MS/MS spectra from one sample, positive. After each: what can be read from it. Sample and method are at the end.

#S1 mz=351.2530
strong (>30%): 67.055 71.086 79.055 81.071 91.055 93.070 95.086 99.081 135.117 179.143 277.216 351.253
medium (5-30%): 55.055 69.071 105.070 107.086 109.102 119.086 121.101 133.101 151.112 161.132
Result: Ion formula C21H35O4+; adduct and structure open. (p = 1.00). Energy setting: 27.5.
Assigned peaks: 55.055: C4H7+; 67.055: C5H7+; 69.071: C5H9+; 71.086: C5H11+; 79.055: C6H7+; 81.071: C6H9+; 91.055: C7H7+; 93.070: C7H9+; 95.086: C7H11+; 99.081: C6H11O+; 105.070: C8H9+; 107.086: C8H11+; 109.102: C8H13+; 119.086: C9H11+; 121.101: C9H13+; 133.101: C10H13+; 135.117: C10H15+; 151.112: C10H15O+; 161.132: C12H17+; 179.143: C12H19O+; 277.216: C18H29O2+ (loss of C3H6O2); 351.253: precursor

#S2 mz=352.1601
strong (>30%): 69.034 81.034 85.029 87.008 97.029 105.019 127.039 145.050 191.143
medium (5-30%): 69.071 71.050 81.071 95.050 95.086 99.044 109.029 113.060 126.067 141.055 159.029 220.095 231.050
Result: Ion C14H26NO9+, likely [M+NH4]+ of C14H22O9; structure open. (p = 0.95). Energy setting: 27.5.
Assigned peaks: 69.034: C4H5O+; 69.071: C5H9+; 71.050: C4H7O+; 81.034: C5H5O+; 81.071: C6H9+; 85.029: C4H5O2+; 87.008: C3H3O3+; 95.050: C6H7O+; 95.086: C7H11+; 97.029: C5H5O2+; 99.044: C5H7O2+; 105.019: C3H5O4+; 109.029: C6H5O2+; 113.060: C6H9O2+; 127.039: C6H7O3+; 141.055: C7H9O3+; 145.050: C6H9O4+; 159.029: C6H7O5+; 191.143: C13H19O+

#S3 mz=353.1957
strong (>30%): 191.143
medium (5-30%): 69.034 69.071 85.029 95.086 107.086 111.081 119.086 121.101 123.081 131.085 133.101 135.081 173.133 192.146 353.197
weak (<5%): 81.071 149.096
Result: Ion formula C19H29O6+; adduct and structure open. (p = 0.99). Energy setting: 27.5.
Assigned peaks: 69.034: C4H5O+; 69.071: C5H9+; 81.071: C6H9+; 85.029: C4H5O2+; 95.086: C7H11+; 107.086: C8H11+; 111.081: C7H11O+; 119.086: C9H11+; 121.101: C9H13+; 123.081: C8H11O+; 131.085: C10H11+; 133.101: C10H13+; 135.081: C9H11O+; 149.096: C10H13O+; 173.133: C13H17+; 191.143: C13H19O+; 353.197: precursor

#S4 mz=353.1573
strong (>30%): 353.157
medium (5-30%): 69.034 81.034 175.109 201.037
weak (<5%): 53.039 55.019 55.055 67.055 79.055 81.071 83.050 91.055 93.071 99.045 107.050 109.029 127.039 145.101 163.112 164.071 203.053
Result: Ion C16H26NaO7+, likely [M+Na]+ of C16H26O7; structure open. (p = 0.99). Energy setting: 27.5.
Assigned peaks: 53.039: C4H5+; 55.019: C3H3O+; 55.055: C4H7+; 67.055: C5H7+; 69.034: C4H5O+; 79.055: C6H7+; 81.034: C5H5O+; 81.071: C6H9+; 83.050: C5H7O+; 91.055: C7H7+; 93.071: C7H9+; 99.045: C5H7O2+; 107.050: C7H7O+; 109.029: C6H5O2+; 127.039: C6H7O3+; 145.101: C11H13+; 163.112: C11H15O+; 175.109: C10H16NaO+; 201.037: C6H10NaO6+; 203.053: C6H12NaO6+; 353.157: precursor

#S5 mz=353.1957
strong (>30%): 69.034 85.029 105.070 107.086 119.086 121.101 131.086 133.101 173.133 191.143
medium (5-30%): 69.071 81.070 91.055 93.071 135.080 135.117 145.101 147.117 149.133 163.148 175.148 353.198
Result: Ion formula C19H29O6+; adduct and structure open. (p = 1.00). Energy setting: 27.5.
Assigned peaks: 69.034: C4H5O+; 69.071: C5H9+; 81.070: C6H9+; 85.029: C4H5O2+; 91.055: C7H7+; 93.071: C7H9+; 105.070: C8H9+; 107.086: C8H11+; 119.086: C9H11+; 121.101: C9H13+; 131.086: C10H11+; 133.101: C10H13+; 135.080: C9H11O+; 135.117: C10H15+; 145.101: C11H13+; 147.117: C11H15+; 149.133: C11H17+; 163.148: C12H19+; 173.133: C13H17+; 175.148: C13H19+; 191.143: C13H19O+; 353.198: precursor

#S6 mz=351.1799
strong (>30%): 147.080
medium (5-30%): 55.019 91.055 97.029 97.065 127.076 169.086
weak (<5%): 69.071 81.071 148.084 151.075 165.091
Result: Ion formula C19H27O6+; adduct and structure open. (p = 0.99). Energy setting: 27.5.
Assigned peaks: 55.019: C3H3O+; 69.071: C5H9+; 81.071: C6H9+; 91.055: C7H7+; 97.029: C5H5O2+; 97.065: C6H9O+; 127.076: C7H11O2+; 147.080: C10H11O+; 151.075: C9H11O2+; 165.091: C10H13O2+; 169.086: C9H13O3+

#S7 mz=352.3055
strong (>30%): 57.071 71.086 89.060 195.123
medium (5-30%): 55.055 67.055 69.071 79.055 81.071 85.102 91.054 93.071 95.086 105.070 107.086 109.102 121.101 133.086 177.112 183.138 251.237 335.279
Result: Ion C18H42NO5+, likely [M+NH4]+ of C18H38O5; structure open. Class: Organooxygen compounds. (p = 0.98). Energy setting: 27.5.
Assigned peaks: 55.055: C4H7+; 57.071: C4H9+; 67.055: C5H7+; 69.071: C5H9+; 71.086: C5H11+; 79.055: C6H7+; 81.071: C6H9+; 85.102: C6H13+; 91.054: C7H7+; 93.071: C7H9+; 95.086: C7H11+; 105.070: C8H9+; 107.086: C8H11+; 109.102: C8H13+; 121.101: C9H13+; 183.138: C11H19O2+; 195.123: C8H19O5+; 251.237: C17H31O+
Ranked candidates for C18H38O5 [M+NH4]+: 2-[2-[2-(2-decoxyethoxy)ethoxy]ethoxy]ethanol, CCCCCCCCCCOCCOCCOCCOCCO 0.44; 2-[2-[2-[2-(8-methylnonoxy)ethoxy]ethoxy]ethoxy]ethanol, CC(C)CCCCCCCOCCOCCOCCOCCO 0.04; something else 0.52

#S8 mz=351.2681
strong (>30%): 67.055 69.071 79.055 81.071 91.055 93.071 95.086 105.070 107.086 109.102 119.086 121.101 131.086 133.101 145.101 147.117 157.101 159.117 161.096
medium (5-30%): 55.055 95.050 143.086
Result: Ion formula C25H35O+; adduct and structure open. (p = 1.00). Energy setting: 27.5.
Assigned peaks: 55.055: C4H7+; 67.055: C5H7+; 69.071: C5H9+; 79.055: C6H7+; 81.071: C6H9+; 91.055: C7H7+; 93.071: C7H9+; 95.050: C6H7O+; 95.086: C7H11+; 105.070: C8H9+; 107.086: C8H11+; 109.102: C8H13+; 119.086: C9H11+; 121.101: C9H13+; 131.086: C10H11+; 133.101: C10H13+; 143.086: C11H11+; 145.101: C11H13+; 147.117: C11H15+; 157.101: C12H13+; 159.117: C12H15+; 161.096: C11H13O+

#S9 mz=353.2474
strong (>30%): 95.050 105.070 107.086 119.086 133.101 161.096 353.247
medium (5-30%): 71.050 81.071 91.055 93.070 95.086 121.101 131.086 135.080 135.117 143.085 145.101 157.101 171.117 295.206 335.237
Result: Ion formula C24H33O2+; adduct and structure open. (p = 1.00). Energy setting: 27.5.
Assigned peaks: 71.050: C4H7O+; 81.071: C6H9+; 91.055: C7H7+; 93.070: C7H9+; 95.050: C6H7O+; 95.086: C7H11+; 105.070: C8H9+; 107.086: C8H11+; 119.086: C9H11+; 121.101: C9H13+; 131.086: C10H11+; 133.101: C10H13+; 135.080: C9H11O+; 135.117: C10H15+; 143.085: C11H11+; 145.101: C11H13+; 157.101: C12H13+; 161.096: C11H13O+; 171.117: C13H15+; 295.206: C21H27O+ (loss of C3H6O); 335.237: C24H31O+ (loss of H2O); 353.247: precursor

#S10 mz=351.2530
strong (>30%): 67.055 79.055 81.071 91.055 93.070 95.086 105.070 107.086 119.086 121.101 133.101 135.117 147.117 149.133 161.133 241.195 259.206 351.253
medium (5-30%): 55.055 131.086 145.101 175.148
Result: Ion formula C21H35O4+; adduct and structure open. (p = 1.00). Energy setting: 27.5.
Assigned peaks: 55.055: C4H7+; 67.055: C5H7+; 79.055: C6H7+; 81.071: C6H9+; 91.055: C7H7+; 93.070: C7H9+; 95.086: C7H11+; 105.070: C8H9+; 107.086: C8H11+; 119.086: C9H11+; 121.101: C9H13+; 131.086: C10H11+; 133.101: C10H13+; 135.117: C10H15+; 145.101: C11H13+; 147.117: C11H15+; 149.133: C11H17+; 161.133: C12H17+; 175.148: C13H19+; 241.195: C18H25+; 259.206: C18H27O+ (loss of C3H8O3); 351.253: precursor

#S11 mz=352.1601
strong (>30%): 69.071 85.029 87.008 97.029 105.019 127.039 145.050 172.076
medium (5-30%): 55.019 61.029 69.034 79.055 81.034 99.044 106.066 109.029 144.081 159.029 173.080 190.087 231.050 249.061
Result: Ion formula C14H26NO9+; adduct and structure open. (p = 1.00). Energy setting: 27.5.
Assigned peaks: 55.019: C3H3O+; 61.029: C2H5O2+; 69.034: C4H5O+; 69.071: C5H9+; 79.055: C6H7+; 81.034: C5H5O+; 85.029: C4H5O2+; 87.008: C3H3O3+; 97.029: C5H5O2+; 99.044: C5H7O2+; 105.019: C3H5O4+; 109.029: C6H5O2+; 127.039: C6H7O3+; 145.050: C6H9O4+; 159.029: C6H7O5+; 172.076: C11H10NO+; 190.087: C11H12NO2+; 249.061: C9H13O8+

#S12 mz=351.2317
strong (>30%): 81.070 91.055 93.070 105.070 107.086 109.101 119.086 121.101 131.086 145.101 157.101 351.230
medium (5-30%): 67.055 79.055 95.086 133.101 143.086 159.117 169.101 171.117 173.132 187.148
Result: Not annotated. Energy setting: 27.5.

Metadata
Organism listed for the study: Lygodium japonicum
Instrument: Q Exactive
Title: Reference metabolome of Lygodium japonicum, several tissues, redundant spectra removed
